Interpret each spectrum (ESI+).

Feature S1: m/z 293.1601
{83.060 18 = C4H7N2+ | 86.096 2 | 95.060 8 = C5H7N2+ | 124.087 3 | 134.071 7 = C7H8N3+ | 136.087 8 = C7H10N3+ | 137.107 12 = C8H13N2+ | 139.123 20 = C8H15N2+ | 149.082 4 | 163.123 2 | 202.134 6 = C12H16N3+ (loss of C2H5NO3) | 204.149 4 | 219.160 100 = C12H19N4+ (loss of C2H2O3) | 221.176 12 = C12H21N4+ (loss of C2O3) | 247.155 59 = C13H19N4O+ (loss of CH2O2) | 265.165 6 = C13H21N4O2+ (loss of CO) | 275.150 12 = C14H19N4O2+ (loss of H2O) | 293.160 42 = precursor}
Annotation: Composition C14H21N4O3+; not identified further. Likely class: Carboxylic acids and derivatives. (p = 0.99). tR 0.9 min.
Chance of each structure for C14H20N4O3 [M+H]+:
- CC(C)CC1NC=CN(C(Cc2cnc[nH]2)C(=O)O)C1=O (in silico) (10%)
- other (90%)

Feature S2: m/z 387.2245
{86.096 55 = C5H12N+ | 118.086 5 = C5H12NO2+ | 127.086 76 = C6H11N2O+ | 155.081 100 = C7H11N2O2+ | 157.097 9 = C7H13N2O2+ | 171.112 8 = C8H15N2O2+ | 173.092 9 = C7H13N2O3+ | 177.087 4 = C6H13N2O4+ | 183.149 17 = C10H19N2O+ | 185.092 6 = C8H13N2O3+ | 187.107 8 = C8H15N2O3+ | 199.107 8 = C9H15N2O3+ | 211.144 9 = C11H19N2O2+ | 240.170 14 = C12H22N3O2+ | 268.165 15 = C13H22N3O3+ | 274.139 8 = C11H20N3O5+ | 369.213 4 = C17H29N4O5+ (loss of H2O) | 387.224 15 = precursor}
Annotation: Likely formula C17H30N4O6 ([M+H]+, ion C17H31N4O6+). (p = 0.93). tR 0.8 min.

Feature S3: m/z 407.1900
{86.060 91 = C4H8NO+ | 86.096 2 | 90.055 3 | 114.055 4 | 120.081 43 = C8H10N+ | 136.075 3 | 142.050 3 | 143.081 20 = C6H11N2O2+ | 147.076 14 = C5H11N2O3+ | 171.076 37 = C7H11N2O3+ | 189.087 3 | 233.128 20 = C13H17N2O2+ | 242.113 2 | 244.129 7 = C10H18N3O4+ | 260.123 100 = C10H18N3O5+ | 261.123 19 = C14H17N2O3+ | 318.144 2 | 407.191 26 = precursor}
Annotation: Likely formula C19H26N4O6 ([M+H]+, ion C19H27N4O6+). (p = 1.00). tR 0.7 min.
Chance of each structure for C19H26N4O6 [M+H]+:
- CC(NC(=O)CNC(=O)C1CC(O)CN1C(=O)C(N)Cc1ccccc1)C(=O)O (in silico) (20%)
- other (80%)

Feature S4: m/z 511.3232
{84.081 20 = C5H10N+ | 86.096 13 = C5H12N+ | 101.107 6 = C5H13N2+ | 116.070 2 | 127.086 43 = C6H11N2O+ | 129.102 27 = C6H13N2O+ | 130.086 9 = C6H12NO2+ | 147.113 25 = C6H15N2O2+ | 155.081 56 = C7H11N2O2+ | 183.149 3 | 209.128 4 = C11H17N2O2+ | 226.155 22 = C11H20N3O2+ | 227.139 3 | 240.170 4 = C12H22N3O2+ | 244.165 100 = C11H22N3O3+ | 250.154 5 = C13H20N3O2+ | 268.165 3 | 511.323 51 = precursor}
Annotation: Composition C24H43N6O6+; not identified further. (p = 1.00). tR 0.7 min.

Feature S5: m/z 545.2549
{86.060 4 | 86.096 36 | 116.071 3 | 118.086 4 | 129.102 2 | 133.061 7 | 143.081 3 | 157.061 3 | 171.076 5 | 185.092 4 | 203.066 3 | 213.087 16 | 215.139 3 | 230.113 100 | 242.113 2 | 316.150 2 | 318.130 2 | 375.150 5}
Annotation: Unassigned. tR 1.1 min.

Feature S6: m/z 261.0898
{84.044 56 = C4H6NO+ | 86.096 8 = C5H12N+ | 102.055 4 = C4H8NO2+ | 104.053 28 = C4H10NS+ | 120.081 7 = C8H10N+ | 122.060 5 = C7H8NO+ | 130.050 10 = C5H8NO3+ | 132.102 5 = C6H14NO2+ | 133.032 25 = C5H9O2S+ | 139.086 3 = C7H11N2O+ | 150.058 58 = C5H12NO2S+ | 167.081 100 = C8H11N2O2+ (loss of C2H6O2S) | 195.076 20 = C9H11N2O3+ (loss of CH6OS) | 197.128 8 | 213.087 49 = C9H13N2O4+ (loss of CH4S) | 215.085 8 = C9H15N2O2S+ (loss of CH2O2) | 243.079 4 = C10H15N2O3S+ (loss of H2O) | 261.090 7 = precursor}
Annotation: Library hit: PyroGlu-Met; C10H16N2O4S; [M+H]+; C1(C(=O)NC(CCSC)C(=O)O)CCC(=O)N1. Stereochemistry is not determined. tR 1.1 min.

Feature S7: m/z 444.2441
{86.096 44 = C5H12N+ | 125.071 9 = C6H9N2O+ | 130.050 11 = C5H8NO3+ | 147.076 39 = C5H11N2O3+ | 155.081 5 = C7H11N2O2+ | 173.128 14 = C8H17N2O2+ | 183.149 16 = C10H19N2O+ | 184.108 6 = C8H14N3O2+ | 195.076 10 = C9H11N2O3+ | 211.144 8 = C11H19N2O2+ | 212.102 10 = C9H14N3O3+ | 220.144 10 = C12H18N3O+ | 227.103 9 = C10H15N2O4+ | 244.129 100 = C10H18N3O4+ | 266.149 15 = C13H20N3O3+ | 308.160 19 = C15H22N3O4+ | 325.186 18 = C15H25N4O4+ | 444.240 8 = precursor}
Annotation: Likely formula C19H33N5O7 ([M+H]+, ion C19H34N5O7+). (p = 0.99). tR 0.9 min.

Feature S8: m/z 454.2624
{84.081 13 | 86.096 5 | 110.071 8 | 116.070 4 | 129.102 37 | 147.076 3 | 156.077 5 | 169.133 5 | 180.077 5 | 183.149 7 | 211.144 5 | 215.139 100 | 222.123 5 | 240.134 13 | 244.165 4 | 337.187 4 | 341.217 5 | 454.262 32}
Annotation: Not annotated. tR 0.7 min.

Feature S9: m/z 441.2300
{84.044 5 = C4H6NO+ | 102.055 2 | 116.070 32 = C5H10NO2+ | 169.133 100 = C9H17N2O+ | 181.097 5 = C9H13N2O2+ | 197.128 56 = C10H17N2O2+ | 201.123 4 | 209.092 6 = C10H13N2O3+ | 227.102 72 = C10H15N2O4+ | 229.118 5 = C10H17N2O4+ | 230.113 5 = C9H16N3O4+ | 231.116 4 = C18H15+ | 245.112 8 = C10H17N2O5+ | 298.175 3 | 308.159 3 | 326.170 45 = C15H24N3O5+ | 344.180 2 | 441.234 15 = precursor}
Annotation: Likely formula C20H32N4O7 ([M+H]+, ion C20H33N4O7+). (p = 1.00). tR 0.7 min.
Chance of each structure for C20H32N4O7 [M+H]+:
- CC(C)C(NC(=O)C1CCCN1)C(=O)NC(CCC(=O)O)C(=O)N1CCCC1C(=O)O (in silico) (22%)
- other (78%)

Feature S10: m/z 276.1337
{84.044 19 = C4H6NO+ | 91.054 2 | 103.054 1 | 120.081 100 = C8H10N+ | 186.091 13 = C12H12NO+ (loss of C2H6N2O2) | 203.117 2 | 231.112 59 = C13H15N2O2+ (loss of CH3NO) | 259.107 58 = C14H15N2O3+ (loss of NH3) | 276.134 2 = precursor}
Annotation: Composition C14H18N3O3+; not identified further. (p = 1.00). tR 1.1 min.
Chance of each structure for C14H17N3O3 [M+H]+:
- Cyclo(S-Phe-S-Gln), NC(=O)CCC1NC(=O)C(Cc2ccccc2)NC1=O (30%)
- other (70%)

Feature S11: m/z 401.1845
{86.096 21 = C5H12N+ | 110.071 4 = C5H8N3+ | 116.070 8 = C5H10NO2+ | 127.086 62 = C6H11N2O+ | 141.102 11 = C7H13N2O+ | 150.058 4 = C5H12NO2S+ | 155.081 72 = C7H11N2O2+ | 156.076 4 | 169.097 12 = C8H13N2O2+ | 183.149 9 = C10H19N2O+ | 187.107 4 | 211.144 5 = C11H19N2O2+ | 213.087 4 | 215.139 5 = C10H19N2O3+ | 247.111 100 = C10H19N2O3S+ | 252.134 4 = C12H18N3O3+ | 304.132 28 = C12H22N3O4S+ (loss of C5H7NO) | 401.186 24 = precursor}
Annotation: Likely formula C17H28N4O5S ([M+H]+, ion C17H29N4O5S+). Likely class: Polypeptides. (p = 0.93). tR 0.9 min.
Chance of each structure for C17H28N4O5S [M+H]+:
- CSCCC(NC(=O)C1CCCN1C(=O)CNC(=O)C1CCCN1)C(=O)O (in silico) (22%)
- other (78%)

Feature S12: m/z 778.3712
{86.060 20 = C4H8NO+ | 127.086 100 = C6H11N2O+ | 143.081 9 = C6H11N2O2+ | 155.081 58 = C7H11N2O2+ | 167.081 10 = C8H11N2O2+ | 171.076 34 = C7H11N2O3+ | 183.076 8 = C8H11N2O3+ | 187.107 45 = C8H15N2O3+ | 211.108 12 = C10H15N2O3+ | 244.129 11 | 250.118 17 = C12H16N3O3+ | 268.128 24 | 325.150 20 | 357.176 25 | 422.203 13 | 454.229 64 | 624.297 10 | 778.372 87 = precursor}
Annotation: Likely formula C34H51N9O12 ([M+H]+, ion C34H52N9O12+). (p = 0.94). tR 1.0 min.
Chance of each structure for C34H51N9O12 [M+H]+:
- CC(NC(=O)C1CCCN1C(=O)CNC(=O)C1CC(O)CN1C(=O)C1CCCN1C(=O)CNC(=O)C1CC(O)CN1C(=O)C1CCCN1C(=O)CN)C(=O)O (in silico) (18%)
- other (82%)

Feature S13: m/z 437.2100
{83.060 3 | 86.096 29 = C5H12N+ | 93.045 3 | 95.060 3 | 110.071 88 = C5H8N3+ | 136.076 1 | 156.077 100 = C6H10N3O2+ | 169.060 2 | 173.128 1 | 203.102 2 | 247.154 2 | 251.150 1 | 254.149 1 | 269.160 3 | 322.187 1 | 391.209 4 = C18H27N6O4+ (loss of CH2O2) | 419.202 3 | 437.213 51 = precursor}
Annotation: Composition C19H29N6O6+; not identified further. (p = 0.96). tR 0.6 min.

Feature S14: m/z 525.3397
{84.081 9 = C5H10N+ | 86.096 7 = C5H12N+ | 98.060 5 = C5H8NO+ | 120.044 9 = C7H6NO+ | 126.055 6 = C6H8NO2+ | 127.086 3 | 129.102 12 = C6H13N2O+ | 130.086 5 = C6H12NO2+ | 147.113 14 = C6H15N2O2+ | 157.133 8 = C8H17N2O+ | 185.129 3 | 195.113 4 = C10H15N2O2+ | 213.123 4 | 226.155 10 = C11H20N3O2+ | 244.165 47 = C11H22N3O3+ | 323.208 6 = C16H27N4O3+ | 341.218 100 = C16H29N4O4+ | 525.342 16 = precursor}
Annotation: Likely formula C25H44N6O6 ([M+H]+, ion C25H45N6O6+). Likely class: Polypeptides. (p = 0.99). tR 0.6 min.
Chance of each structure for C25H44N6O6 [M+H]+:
- CCC(C)C(NC(=O)C(C)N)C(=O)N1CCCC1C(=O)N1CCCC1C(=O)NC(CCCCN)C(=O)O (in silico) (15%)
- CC(C)CC(NC(=O)C(C)N)C(=O)N1CCCC1C(=O)N1CCCC1C(=O)NC(CCCCN)C(=O)O (in silico) (9%)
- other (76%)

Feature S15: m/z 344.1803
{84.044 7 = C4H6NO+ | 86.096 7 = C5H12N+ | 102.055 9 = C4H8NO2+ | 118.086 11 = C5H12NO2+ | 127.086 16 = C6H11N2O+ | 155.081 11 = C7H11N2O2+ | 156.085 5 | 183.113 29 = C9H15N2O2+ | 197.092 13 = C9H13N2O3+ | 199.107 100 = C9H15N2O3+ | 227.102 89 = C10H15N2O4+ | 229.118 48 = C10H17N2O4+ | 231.097 10 = C9H15N2O5+ | 247.110 6 | 247.129 7 = C10H19N2O5+ (loss of C5H7NO) | 310.147 4 | 326.170 5 = C15H24N3O5+ (loss of H2O) | 344.181 34 = precursor}
Annotation: Likely formula C15H25N3O6 ([M+H]+, ion C15H26N3O6+). (p = 0.98). tR 0.7 min.
Chance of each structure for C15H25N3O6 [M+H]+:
- Pro-Glu-Val, CC(C)C(NC(=O)C(CCC(=O)O)NC(=O)C1CCCN1)C(=O)O (43%)
- other (57%)

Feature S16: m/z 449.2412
{104.053 19 | 110.071 3 = C5H8N3+ | 116.071 8 = C5H10NO2+ | 130.086 3 = C6H12NO2+ | 138.052 6 = C5H9NNaO2+ | 185.092 6 = C8H13N2O3+ | 203.102 3 = C8H15N2O4+ | 235.104 3 | 247.111 4 = C18H15O+ | 251.136 9 | 302.184 7 | 316.132 4 | 330.178 8 = C16H25N3NaO3+ | 348.189 28 | 387.236 28 = C19H32N4NaO3+ (loss of CH2O3) | 405.209 5 = C18H30N4NaO5+ (loss of C2H4O) | 431.226 6 = C20H32N4NaO5+ (loss of H2O) | 449.237 100 = precursor}
Annotation: Likely formula C20H34N4O6 ([M+Na]+, ion C20H34N4NaO6+). (p = 0.96). tR 1.2 min.

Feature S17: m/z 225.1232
{84.044 57 = C4H6NO+ | 86.096 100 = C5H12N+ | 113.071 2 | 120.081 2 | 129.066 20 = C5H9N2O2+ (loss of C6H8O) | 136.075 1 | 141.066 6 = C6H9N2O2+ (loss of C5H8O) | 152.107 2 | 161.107 2 | 169.133 3 | 197.128 48 = C10H17N2O2+ (loss of CO) | 207.112 4 = C11H15N2O2+ (loss of H2O) | 225.123 14 = precursor}
Annotation: Composition C11H17N2O3+; not identified further. Possibly formed in the source. (p = 1.00). tR 1.0 min.

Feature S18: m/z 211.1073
{84.044 2 | 84.081 2 | 85.040 31 = C3H5N2O+ | 86.096 3 | 89.042 2 | 96.081 8 = C6H10N+ | 98.096 1 | 113.034 15 = C4H5N2O2+ (loss of C6H10O) | 113.107 32 = C6H13N2+ (loss of C4H2O3) | 124.076 3 | 141.102 100 = C7H13N2O+ (loss of C3H2O2) | 155.118 1 | 169.097 25 = C8H13N2O2+ (loss of C2H2O) | 183.113 2 | 211.107 26 = precursor}
Annotation: Composition C10H15N2O3+; not identified further. (p = 0.94). tR 0.6 min.
Chance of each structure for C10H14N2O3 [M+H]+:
- 1-acetyl-3-(2-methylpropylidene)piperazine-2,5-dione, CC(=O)N1CC(=O)NC(=CC(C)C)C1=O (16%)
- other (84%)

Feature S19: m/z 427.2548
{86.096 48 = C5H12N+ | 98.060 27 = C5H8NO+ | 126.055 26 = C6H8NO2+ | 167.118 7 = C9H15N2O+ | 183.149 100 = C10H19N2O+ | 195.113 14 = C10H15N2O2+ | 211.144 70 = C11H19N2O2+ | 215.139 7 = C10H19N2O3+ | 217.118 44 = C9H17N2O4+ | 229.154 4 = C11H21N2O3+ | 233.149 8 = C10H21N2O4+ | 308.196 12 = C16H26N3O3+ | 312.191 10 = C15H26N3O4+ | 314.170 40 = C14H24N3O5+ | 326.207 5 = C16H28N3O4+ | 330.202 24 = C15H28N3O5+ (loss of C5H7NO) | 409.243 4 = C20H33N4O5+ (loss of H2O) | 427.255 90 = precursor}
Annotation: Likely formula C20H34N4O6 ([M+H]+, ion C20H35N4O6+). (p = 1.00). tR 0.8 min.
Chance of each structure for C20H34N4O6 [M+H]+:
- CC(C)CC(NC(=O)C1CCCN1C(=O)C1CCCN1)C(=O)NC(C(=O)O)C(C)O (in silico) (10%)
- CCC(C)C(NC(=O)C1CCCN1C(=O)C1CCCN1)C(=O)NC(C(=O)O)C(C)O (in silico) (6%)
- other (84%)

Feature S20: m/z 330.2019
{86.096 20 = C5H12N+ | 98.060 3 | 106.050 2 | 116.070 2 | 120.065 3 | 126.055 2 | 171.112 1 | 183.149 13 = C10H19N2O+ | 197.128 1 | 199.107 6 = C9H15N2O3+ | 211.144 12 = C11H19N2O2+ | 217.118 100 = C9H17N2O4+ | 229.154 3 | 243.134 2 | 312.190 2 | 330.202 13 = precursor}
Annotation: Likely formula C15H27N3O5 ([M+H]+, ion C15H28N3O5+). (p = 1.00). tR 1.0 min.
Chance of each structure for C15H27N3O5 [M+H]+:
- Ile-Pro-Thr, CCC(C)C(N)C(=O)N1CCCC1C(=O)NC(C(=O)O)C(C)O (30%)
- Leu-Pro-Thr, CC(C)CC(N)C(=O)N1CCCC1C(=O)NC(C(=O)O)C(C)O (17%)
- other (53%)

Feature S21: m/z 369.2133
{84.081 2 | 110.071 2 | 116.071 2 | 127.086 38 = C6H11N2O+ | 155.081 47 = C7H11N2O2+ | 156.077 2 | 169.133 7 = C9H17N2O+ | 173.092 2 | 187.108 6 = C8H15N2O3+ | 215.139 100 = C10H19N2O3+ | 226.155 2 | 252.134 4 = C12H18N3O3+ | 254.149 2 | 270.144 5 = C12H20N3O4+ (loss of C5H9NO) | 272.160 28 = C12H22N3O4+ (loss of C5H7NO) | 323.207 4 = C16H27N4O3+ (loss of CH2O2) | 351.204 2 | 369.213 30 = precursor}
Annotation: Likely formula C17H28N4O5 ([M+H]+, ion C17H29N4O5+). (p = 0.99). tR 1.0 min.
Chance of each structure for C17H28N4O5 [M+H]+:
- CC(C)C(NC(=O)C1CCCN1C(=O)CNC(=O)C1CCCN1)C(=O)O (in silico) (20%)
- other (80%)

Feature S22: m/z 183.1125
{84.044 16 = C4H6NO+ (loss of C5H9NO) | 108.068 2 | 109.076 18 = C6H9N2+ (loss of C3H6O2) | 113.964 3 | 120.081 3 | 121.076 9 = C7H9N2+ (loss of C2H6O2) | 122.084 2 | 123.091 2 | 132.068 4 | 135.091 5 = C8H11N2+ (loss of CH4O2) | 137.107 8 = C8H13N2+ (loss of CH2O2) | 138.091 10 = C8H12NO+ (loss of CH3NO) | 145.076 7 | 147.091 40 = C9H11N2+ (loss of 2 H2O) | 150.079 2 | 155.118 3 | 165.102 100 = C9H13N2O+ (loss of H2O) | 183.113 45 = precursor}
Annotation: Composition C9H15N2O2+; not identified further. (p = 0.95). tR 0.9 min.

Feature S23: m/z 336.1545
{86.060 44 = C4H8NO+ | 114.055 2 | 120.081 30 = C8H10N+ | 127.086 1 | 189.087 100 = C7H13N2O4+ | 233.128 7 = C13H17N2O2+ | 261.123 7 = C14H17N2O3+ (loss of C2H5NO2) | 336.155 9 = precursor}
Annotation: Likely formula C16H21N3O5 ([M+H]+, ion C16H22N3O5+). (p = 1.00). tR 0.7 min.
Chance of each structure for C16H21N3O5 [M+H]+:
- NC(Cc1ccccc1)C(=O)N1CC(O)CC1C(=O)NCC(=O)O (in silico) (22%)
- other (78%)

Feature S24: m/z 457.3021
{86.096 39 = C5H12N+ | 110.071 2 | 116.070 100 = C5H10NO2+ | 117.074 1 | 127.086 3 | 155.081 3 | 229.154 85 = C11H21N2O3+ | 230.158 3 | 244.129 1}
Annotation: Composition C22H41N4O6+; not identified further. (p = 0.98). tR 0.7 min.

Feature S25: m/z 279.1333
{86.060 2 | 86.096 2 = C5H12N+ | 91.054 6 = C7H7+ benzyl/tropylium | 114.055 4 = C5H8NO2+ | 116.070 100 = C5H10NO2+ | 119.049 8 = C8H7O+ | 120.081 13 = C8H10N+ phenylalanine immonium | 121.065 2 = C8H9O+ | 132.065 13 = C5H10NO3+ | 136.075 98 = C8H10NO+ tyrosine immonium | 147.044 4 = C9H7O2+ | 149.074 2 | 234.112 1 = C13H16NO3+ (loss of CH3NO) | 262.107 4 = C14H16NO4+ (loss of NH3) | 279.133 18 = precursor}
Annotation: tyrosyl-proline, C14H18N2O4, [M+H]+, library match (level 2). SMILES NC(Cc1ccc(O)cc1)C(=O)N1CCCC1C(=O)O. tR 0.7 min.

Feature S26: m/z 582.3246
{84.044 5 = C4H6NO+ | 84.081 26 = C5H10N+ | 129.066 5 = C5H9N2O2+ | 129.102 100 = C6H13N2O+ | 167.081 2 | 169.133 1 | 195.076 2 | 195.112 1 | 215.139 19 = C10H19N2O3+ | 222.123 1 | 240.098 2 | 240.134 8 = C11H18N3O3+ | 343.234 2 | 351.166 2 | 368.192 3 | 465.245 2 | 564.315 1 | 582.324 30 = precursor}
Annotation: Composition C26H44N7O8+; not identified further. (p = 0.99). tR 0.7 min.

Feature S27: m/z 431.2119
{86.060 75 = C4H8NO+ | 86.096 25 = C5H12N+ | 102.055 6 = C4H8NO2+ | 143.081 23 = C6H11N2O2+ | 148.060 7 = C5H10NO4+ | 155.081 5 = C7H11N2O2+ | 157.097 13 = C7H13N2O2+ | 171.076 38 = C7H11N2O3+ | 183.149 5 = C10H19N2O+ | 185.092 10 = C8H13N2O3+ | 189.087 6 = C7H13N2O4+ | 199.144 13 = C10H19N2O2+ | 205.082 20 = C7H13N2O5+ | 227.138 16 = C11H19N2O3+ | 229.118 5 = C10H17N2O4+ | 314.134 5 = C13H20N3O6+ | 318.129 100 = C12H20N3O7+ | 431.212 48 = precursor}
Annotation: Likely formula C18H30N4O8 ([M+H]+, ion C18H31N4O8+). Likely class: Carboxylic acids and derivatives. (p = 0.98). tR 0.7 min.
Chance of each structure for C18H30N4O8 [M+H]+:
- CCC(C)C(N)C(=O)N1CC(O)CC1C(=O)NCC(=O)NC(CCC(=O)O)C(=O)O (in silico) (15%)
- CC(C)CC(N)C(=O)N1CC(O)CC1C(=O)NCC(=O)NC(CCC(=O)O)C(=O)O (in silico) (4%)
- other (81%)

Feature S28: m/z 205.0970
{118.065 11 = C8H8N+ (loss of C3H5NO2) | 130.065 1 = C9H8N+ (loss of C2H5NO2) | 132.081 5 = C9H10N+ (loss of C2H3NO2) | 142.065 1 = C10H8N+ (loss of CH5NO2) | 143.073 1 | 144.081 14 = C10H10N+ (loss of CH3NO2) | 146.060 83 = C9H8NO+ (loss of C2H5NO) | 159.091 9 = C10H11N2+ (loss of CH2O2) | 160.076 1 = C10H10NO+ (loss of CH3NO) | 170.060 5 = C11H8NO+ (loss of H2O + NH3) | 188.070 100 = C11H10NO2+ (loss of NH3) | 205.097 1 = precursor}
Annotation: Tryptophan, C11H12N2O2, [M+H]+, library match (level 2). SMILES NC(Cc1c[nH]c2ccccc12)C(=O)O Alternative with the same formula: O=C(O)CNCc1c[nH]c2ccccc12. tR 1.0 min.

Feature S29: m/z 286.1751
{86.096 7 = C5H12N+ | 110.071 2 | 116.070 14 = C5H10NO2+ | 127.086 100 = C6H11N2O+ | 128.070 3 | 132.102 2 | 141.102 3 | 143.118 5 = C7H15N2O+ | 155.081 56 = C7H11N2O2+ | 171.112 2 | 173.092 1 | 183.149 3 | 211.108 6 = C10H15N2O3+ (loss of C3H9NO) | 229.154 21 = C11H21N2O3+ (loss of C2H3NO) | 240.170 2 | 268.165 1 | 269.149 4 = C13H21N2O4+ (loss of NH3) | 286.175 11 = precursor}
Annotation: Composition C13H24N3O4+; not identified further. (p = 1.00). tR 1.0 min.

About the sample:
Organism: Pseudomonas
MS platform: Q Exactive
Dataset: Fractions Pseudomonas
